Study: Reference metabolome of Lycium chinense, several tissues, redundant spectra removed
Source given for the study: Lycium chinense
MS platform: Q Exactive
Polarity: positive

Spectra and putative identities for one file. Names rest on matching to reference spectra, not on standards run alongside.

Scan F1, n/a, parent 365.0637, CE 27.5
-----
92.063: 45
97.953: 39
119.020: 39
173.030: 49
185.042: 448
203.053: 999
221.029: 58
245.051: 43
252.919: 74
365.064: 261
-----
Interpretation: Unknown.

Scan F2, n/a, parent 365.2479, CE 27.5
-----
67.055: 390 <C5H7+>
93.071: 389 <C7H9+>
95.050: 457 <C6H7O+>
95.086: 440 <C7H11+>
105.071: 406 <C8H9+>
107.086: 374 <C8H11+>
119.086: 470 <C9H11+>
157.101: 352 <C12H13+>
159.117: 350 <C12H15+>
365.248: 999 <C25H33O2+ (precursor)>
-----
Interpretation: The ion is C25H33O2+.

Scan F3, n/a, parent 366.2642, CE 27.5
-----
60.045: 601 <C2H6NO+>
67.055: 111 <C5H7+>
79.055: 105 <C6H7+>
81.071: 115 <C6H9+>
88.040: 285 <C3H6NO2+>
91.055: 81 <C7H7+>
93.071: 128 <C7H9+>
95.086: 84 <C7H11+>
106.050: 999 <C3H8NO3+>
107.086: 68 <C8H11+>
-----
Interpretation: Likely formula C21H35NO4 ([M+H]+, ion C21H36NO4+).

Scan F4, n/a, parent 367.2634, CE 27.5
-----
67.055: 545 <C5H7+>
81.071: 661 <C6H9+>
91.055: 620 <C7H7+>
93.070: 755 <C7H9+>
95.086: 632 <C7H11+>
105.070: 936 <C8H9+>
107.086: 579 <C8H11+>
119.086: 999 <C9H11+>
133.101: 659 <C10H13+>
145.101: 630 <C11H13+>
-----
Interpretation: Level 3: related to the [M+H-H2O]+ ion of 21,21-O-dihydroophiobolin G, CC(C)=CC=CC(C)C1CCC2(C)CC3C(C)=CC(=O)C3C(CO)=CCC12, with +O (+15.9949 Da). Ion formula C25H35O2+. Suggests an extra oxygen (hydroxylated or oxidized form). The formula is firmer than the structure.

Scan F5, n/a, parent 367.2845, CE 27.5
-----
67.055: 188 <C5H7+>
69.071: 206 <C5H9+>
81.071: 256 <C6H9+>
93.070: 181 <C7H9+>
95.086: 239 <C7H11+>
107.086: 172 <C8H11+>
123.081: 261 <C8H11O+>
179.143: 325 <C12H19O+>
331.263: 440 <C22H35O2+ (loss of 2 H2O)>
349.274: 999 <C22H37O3+ (loss of H2O)>
-----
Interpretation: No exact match. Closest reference: FA 18:2;O3 ([M+H-H2O]+ 311.2217), shifted by +56.0626 (+C4H8). That gives C22H39O4+. The link is tentative.

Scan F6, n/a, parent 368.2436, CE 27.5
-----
55.055: 204 <C4H7+>
60.045: 280 <C2H6NO+>
67.055: 242 <C5H7+>
79.055: 197 <C6H7+>
81.071: 222 <C6H9+>
86.097: 350 <C5H12N+>
112.076: 306 <C6H10NO+>
128.107: 376 <C7H14NO+>
350.233: 211 <C20H32NO4+ (loss of H2O)>
368.244: 999 <C20H34NO5+ (precursor)>
-----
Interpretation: The ion is C20H34NO5+.

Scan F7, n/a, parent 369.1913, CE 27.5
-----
67.055: 821 <C5H7+>
79.055: 815 <C6H7+>
81.071: 609 <C6H9+>
91.055: 706 <C7H7+>
93.071: 999 <C7H9+>
95.086: 430 <C7H11+>
105.070: 585 <C8H9+>
107.086: 348 <C8H11+>
147.117: 571 <C11H15+>
171.117: 361 <C13H15+>
-----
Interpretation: The ion is C19H29O7+.

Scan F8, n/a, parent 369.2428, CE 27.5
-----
93.071: 547 <C7H9+>
95.086: 667 <C7H11+>
105.070: 829 <C8H9+>
107.086: 533 <C8H11+>
119.086: 999 <C9H11+>
121.102: 533 <C9H13+>
133.102: 610 <C10H13+>
137.060: 653 <C8H9O2+>
145.101: 719 <C11H13+>
369.242: 781 <C24H33O3+ (precursor)>
-----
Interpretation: The ion is C24H33O3+.

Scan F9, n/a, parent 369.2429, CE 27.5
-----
81.071: 562 <C6H9+>
91.055: 566 <C7H7+>
95.050: 999 <C6H7O+>
95.086: 558 <C7H11+>
105.070: 621 <C8H9+>
119.086: 597 <C9H11+>
131.086: 547 <C10H11+>
145.101: 597 <C11H13+>
351.231: 490
369.242: 912 <C24H33O3+ (precursor)>
-----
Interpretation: The ion is C24H33O3+.

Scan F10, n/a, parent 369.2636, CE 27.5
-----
79.055: 393 <C6H7+>
81.071: 537 <C6H9+>
93.070: 460 <C7H9+>
95.086: 384 <C7H11+>
105.070: 360 <C8H9+>
109.065: 395 <C7H9O+>
165.128: 634 <C11H17O+>
289.216: 982 <C19H29O2+ (loss of C2H8O3)>
333.241: 430
351.253: 999 <C21H35O4+ (loss of H2O)>
-----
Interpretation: The ion is C21H37O5+.

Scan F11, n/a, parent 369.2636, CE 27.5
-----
67.055: 382 <C5H7+>
79.055: 388 <C6H7+>
81.071: 418 <C6H9+>
93.071: 418 <C7H9+>
95.086: 350 <C7H11+>
109.065: 369 <C7H9O+>
165.128: 742 <C11H17O+>
289.216: 806 <C19H29O2+ (loss of C2H8O3)>
333.242: 478 <C21H33O3+ (loss of 2 H2O)>
351.253: 999 <C21H35O4+ (loss of H2O)>
-----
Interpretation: The ion is C21H37O5+.

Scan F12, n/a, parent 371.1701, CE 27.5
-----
67.055: 240 <C5H7+>
69.034: 296 <C4H5O+>
81.034: 999 <C5H5O+>
109.029: 412 <C6H5O2+>
111.044: 311 <C6H7O2+>
127.039: 443 <C6H7O3+>
163.112: 293 <C11H15O+>
181.122: 235 <C11H17O2+>
191.107: 302 <C12H15O2+>
227.128: 255 <C12H19O4+>
-----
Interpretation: The ion is C18H27O8+.

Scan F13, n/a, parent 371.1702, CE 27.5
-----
69.034: 277 <C4H5O+>
81.034: 999 <C5H5O+>
83.050: 224 <C5H7O+>
109.029: 414 <C6H5O2+>
111.044: 307 <C6H7O2+>
127.039: 382 <C6H7O3+>
163.112: 307 <C11H15O+>
181.122: 243 <C11H17O2+>
191.107: 307 <C12H15O2+>
227.128: 302 <C12H19O4+>
-----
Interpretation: The ion is C18H27O8+.

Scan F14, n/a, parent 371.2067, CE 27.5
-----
69.034: 81 <C4H5O+>
70.066: 69
85.029: 134 <C4H5O2+>
107.086: 66 <C8H11+>
121.102: 91 <C9H13+>
149.096: 999 <C10H13O+>
151.112: 73 <C10H15O+>
165.128: 164 <C11H17O+>
191.143: 148 <C13H19O+>
209.154: 520 <C13H21O2+>
-----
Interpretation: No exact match. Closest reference: icariside B5, CC1=CC(=O)CC(C)(C)C1(O)CCC(C)OC1OC(CO)C(O)C(O)C1O ([M+H]+ 389.2170), shifted by -18.0106 (-H2O). Ion formula C19H31O7+. The link is tentative.

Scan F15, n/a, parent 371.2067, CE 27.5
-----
55.055: 30
69.034: 23
70.066: 25
85.029: 49 <C4H5O2+>
93.071: 26
100.113: 40
121.101: 43 <C9H13+>
149.096: 999 <C10H13O+>
191.143: 61 <C13H19O+>
209.154: 137 <C13H21O2+>
-----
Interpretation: The ion is C19H31O7+.

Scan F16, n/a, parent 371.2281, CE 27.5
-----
70.066: 26
84.082: 30
86.097: 23
87.045: 40 <C4H7O2+>
89.060: 999 <C4H9O2+>
95.050: 35
133.086: 445 <C6H13O3+>
177.112: 95 <C8H17O4+>
-----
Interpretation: Octaethylene glycol, OCCOCCOCCOCCOCCOCCOCCOCCO; C16H34O9, [M+H]+. No standard was run.
Chance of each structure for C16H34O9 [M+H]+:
- Octaethylene glycol, OCCOCCOCCOCCOCCOCCOCCOCCO, p=91%
- none of these, p=9%

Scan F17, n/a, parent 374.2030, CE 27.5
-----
70.066: 177
84.045: 178
84.082: 313
86.097: 958
89.060: 539 <C4H9O2+>
129.103: 156
133.086: 183 <C6H13O3+>
195.123: 999 <C8H19O5+>
200.140: 560
228.135: 147
-----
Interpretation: The ion is C14H32NO10+.

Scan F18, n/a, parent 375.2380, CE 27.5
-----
69.034: 344 <C4H5O+>
69.071: 445 <C5H9+>
81.071: 281 <C6H9+>
85.029: 849 <C4H5O2+>
95.086: 433 <C7H11+>
107.086: 297 <C8H11+>
121.102: 371 <C9H13+>
177.164: 999 <C13H21+>
195.175: 409 <C13H23O+>
213.185: 495 <C13H25O2+>
-----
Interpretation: The ion is C19H35O7+.

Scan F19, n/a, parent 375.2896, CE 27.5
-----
55.055: 999 <C4H7+>
67.055: 157 <C5H7+>
79.055: 129 <C6H7+>
81.071: 151 <C6H9+>
83.086: 455 <C6H11+>
91.055: 111 <C7H7+>
105.070: 107 <C8H9+>
123.081: 112 <C8H11O+>
275.201: 111 <C18H27O2+>
375.289: 108 <C24H39O3+ (precursor)>
-----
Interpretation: The ion is C24H39O3+.

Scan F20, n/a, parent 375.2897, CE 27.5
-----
55.055: 999 <C4H7+>
67.055: 232 <C5H7+>
79.055: 227 <C6H7+>
81.071: 279 <C6H9+>
83.086: 438 <C6H11+>
91.055: 254 <C7H7+>
93.070: 244 <C7H9+>
105.070: 294 <C8H9+>
119.086: 228 <C9H11+>
121.102: 178 <C9H13+>
-----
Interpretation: The ion is C24H39O3+.

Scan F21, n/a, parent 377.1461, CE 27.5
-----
57.034: 76 <C3H5O+>
69.034: 113 <C4H5O+>
71.050: 38 <C4H7O+>
99.045: 38 <C5H7O2+>
172.087: 298 <C10H10N3+>
198.066: 85 <C11H8N3O+>
200.083: 37 <C11H10N3O+>
216.077: 148 <C11H10N3O2+>
243.088: 627 <C12H11N4O2+>
377.146: 999 <C17H21N4O6+ (precursor)>
-----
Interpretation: C17H20N4O6, seen as [M+H]+. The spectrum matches Riboflavin, c1c(C)c(C)cc2nc3c(=O)[nH]c(=O)nc-3n(CC(O)C(O)C(O)CO)c12 (MSI level 2).

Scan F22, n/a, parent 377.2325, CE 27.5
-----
67.055: 801 <C5H7+>
79.055: 694 <C6H7+>
81.071: 804 <C6H9+>
89.060: 694
91.055: 933 <C7H7+>
93.071: 780 <C7H9+>
95.086: 661 <C7H11+>
105.070: 843 <C8H9+>
119.086: 680 <C9H11+>
377.232: 999 <C22H33O5+ (precursor)>
-----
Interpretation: The ion is C22H33O5+.

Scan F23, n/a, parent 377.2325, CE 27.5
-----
67.055: 869 <C5H7+>
79.055: 832 <C6H7+>
81.071: 999 <C6H9+>
89.060: 769
91.055: 758 <C7H7+>
93.071: 748 <C7H9+>
95.086: 724 <C7H11+>
105.070: 828 <C8H9+>
119.086: 612 <C9H11+>
377.232: 632 <C22H33O5+ (precursor)>
-----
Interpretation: The ion is C22H33O5+.

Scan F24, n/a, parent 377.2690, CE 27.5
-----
81.071: 732 <C6H9+>
93.071: 589 <C7H9+>
95.086: 664 <C7H11+>
105.070: 519 <C8H9+>
107.086: 523 <C8H11+>
119.086: 639 <C9H11+>
187.148: 764 <C14H19+>
229.195: 882 <C17H25+>
257.227: 999 <C19H29+>
285.222: 522 <C20H29O+ (loss of C3H8O3)>
-----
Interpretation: The ion is C23H37O4+.

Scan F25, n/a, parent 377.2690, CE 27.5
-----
81.071: 662 <C6H9+>
93.071: 543 <C7H9+>
95.086: 685 <C7H11+>
107.086: 548 <C8H11+>
119.086: 533 <C9H11+>
149.133: 481 <C11H17+>
187.148: 882 <C14H19+>
229.195: 859 <C17H25+>
257.227: 999 <C19H29+>
285.222: 495 <C20H29O+ (loss of C3H8O3)>
-----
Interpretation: The ion is C23H37O4+.

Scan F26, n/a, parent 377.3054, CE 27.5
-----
55.055: 999 <C4H7+>
57.071: 188 <C4H9+>
67.055: 159 <C5H7+>
69.071: 204 <C5H9+>
71.086: 168 <C5H11+>
81.071: 285 <C6H9+>
83.086: 544 <C6H11+>
89.060: 189
93.070: 143 <C7H9+>
277.216: 291 <C18H29O2+>
-----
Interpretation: The ion is C24H41O3+.

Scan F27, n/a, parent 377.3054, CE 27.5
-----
55.055: 758 <C4H7+>
67.055: 577 <C5H7+>
69.071: 418 <C5H9+>
79.055: 390 <C6H7+>
81.071: 999 <C6H9+>
83.086: 395 <C6H11+>
89.060: 344
93.070: 452 <C7H9+>
95.086: 439 <C7H11+>
105.070: 344 <C8H9+>
-----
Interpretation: The ion is C24H41O3+.

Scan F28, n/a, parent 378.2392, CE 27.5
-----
55.055: 65 <C4H7+>
72.082: 780 <C4H10N+>
86.097: 999 <C5H12N+>
120.081: 344 <C8H10N+>
166.087: 73 <C9H12NO2+>
185.165: 619 <C10H21N2O+>
213.160: 227 <C11H21N2O2+>
215.070: 65
219.149: 56 <C13H19N2O+>
329.186: 57 <C19H25N2O3+ (loss of CH7NO)>
-----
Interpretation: Likely formula C20H31N3O4 ([M+H]+, ion C20H32N3O4+).
Chance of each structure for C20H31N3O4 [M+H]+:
- Ile-Val-Phe, CCC(C)C(N)C(=O)NC(C(=O)NC(Cc1ccccc1)C(=O)O)C(C)C, p=44%
- Leu-Val-Phe, CC(C)CC(N)C(=O)NC(C(=O)NC(Cc1ccccc1)C(=O)O)C(C)C, p=4%
- Val-Ile-Phe, CCC(C)C(NC(=O)C(N)C(C)C)C(=O)NC(Cc1ccccc1)C(=O)O, p=3%
- none of these, p=49%

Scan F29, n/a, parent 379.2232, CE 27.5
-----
69.071: 201 <C5H9+>
97.065: 751 <C6H9O+>
161.023: 236 <C9H5O3+>
163.039: 486 <C9H7O3+>
173.024: 546
215.070: 848
241.086: 105
259.097: 191
291.123: 999 <C16H19O5+ (loss of C4H12N2)>
379.223: 250 <C20H31N2O5+ (precursor)>
-----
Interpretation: Likely formula C20H30N2O5 ([M+H]+, ion C20H31N2O5+).

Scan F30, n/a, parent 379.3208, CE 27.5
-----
67.055: 342 <C5H7+>
71.086: 397 <C5H11+>
79.055: 343 <C6H7+>
81.071: 397 <C6H9+>
93.071: 565 <C7H9+>
99.081: 323 <C6H11O+>
107.086: 297 <C8H11+>
135.117: 336 <C10H15+>
179.143: 999 <C12H19O+>
277.216: 429 <C18H29O2+>
-----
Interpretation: The ion is C24H43O3+.

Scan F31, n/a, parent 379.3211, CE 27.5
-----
67.055: 633 <C5H7+>
69.071: 658 <C5H9+>
79.055: 567 <C6H7+>
81.071: 999 <C6H9+>
93.071: 659 <C7H9+>
95.086: 585 <C7H11+>
107.086: 514 <C8H11+>
121.101: 465 <C9H13+>
135.117: 426 <C10H15+>
277.217: 598 <C18H29O2+>
-----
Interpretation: The ion is C24H43O3+.

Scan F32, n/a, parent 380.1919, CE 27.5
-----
71.050: 443 <C4H7O+>
72.082: 266
84.082: 172
91.055: 172 <C7H7+>
113.060: 267 <C6H9O2+>
123.081: 382 <C8H11O+>
137.096: 325 <C9H13O+>
165.091: 489 <C10H13O2+>
183.102: 999 <C10H15O3+>
201.112: 828 <C10H17O4+>
-----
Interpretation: The ion is C16H30NO9+.

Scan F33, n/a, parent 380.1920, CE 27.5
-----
67.055: 169 <C5H7+>
85.029: 131 <C4H5O2+>
109.102: 650 <C8H13+>
120.081: 168
137.096: 999 <C9H13O+>
155.107: 328 <C9H15O2+>
165.091: 515 <C10H13O2+>
183.102: 305 <C10H15O3+>
201.112: 929 <C10H17O4+>
221.128: 137
-----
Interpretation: The ion is C16H30NO9+.

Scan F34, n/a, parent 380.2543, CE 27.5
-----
81.034: 890 <C5H5O+>
81.071: 287 <C6H9+>
95.086: 269 <C7H11+>
105.070: 294 <C8H9+>
107.086: 270 <C8H11+>
119.086: 222 <C9H11+>
145.101: 297 <C11H13+>
159.117: 273 <C12H15+>
201.164: 403 <C15H21+>
219.175: 999 <C15H23O+>
-----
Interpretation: Best ion formula, uncertain: C20H34N3O4+.

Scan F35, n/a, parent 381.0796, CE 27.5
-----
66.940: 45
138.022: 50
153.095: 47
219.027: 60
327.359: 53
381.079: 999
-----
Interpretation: No annotation.

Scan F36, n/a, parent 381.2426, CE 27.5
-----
55.055: 536 <C4H7+>
83.086: 521 <C6H11+>
91.055: 522 <C7H7+>
95.050: 773 <C6H7O+>
95.086: 492 <C7H11+>
97.065: 619 <C6H9O+>
105.070: 455 <C8H9+>
107.086: 543 <C8H11+>
157.101: 468 <C12H13+>
381.243: 999 <C25H33O3+ (precursor)>
-----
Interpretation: Level 3: related to the [M+H]+ ion of Drospirenone, CC12CCC(=O)C=C1C1CC1C1C2CCC2(C)C1C1CC1C21CCC(=O)O1, with +CH2 (+14.0157 Da). So [M+H]+ of C25H32O3. The scaffold is a hypothesis.

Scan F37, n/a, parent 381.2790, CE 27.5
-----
81.071: 311 <C6H9+>
93.070: 231 <C7H9+>
95.086: 275 <C7H11+>
105.070: 259 <C8H9+>
107.086: 236 <C8H11+>
119.086: 311 <C9H11+>
145.101: 212 <C11H13+>
159.117: 203 <C12H15+>
363.269: 230 <C26H35O+ (loss of H2O)>
381.279: 999 <C26H37O2+ (precursor)>
-----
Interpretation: The ion is C26H37O2+.

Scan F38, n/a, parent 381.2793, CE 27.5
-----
81.071: 355 <C6H9+>
93.071: 272 <C7H9+>
95.086: 305 <C7H11+>
105.070: 276 <C8H9+>
107.086: 223 <C8H11+>
119.086: 326 <C9H11+>
145.101: 239 <C11H13+>
157.101: 257 <C12H13+>
363.269: 246 <C26H35O+ (loss of H2O)>
381.280: 999 <C26H37O2+ (precursor)>
-----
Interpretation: The ion is C26H37O2+.
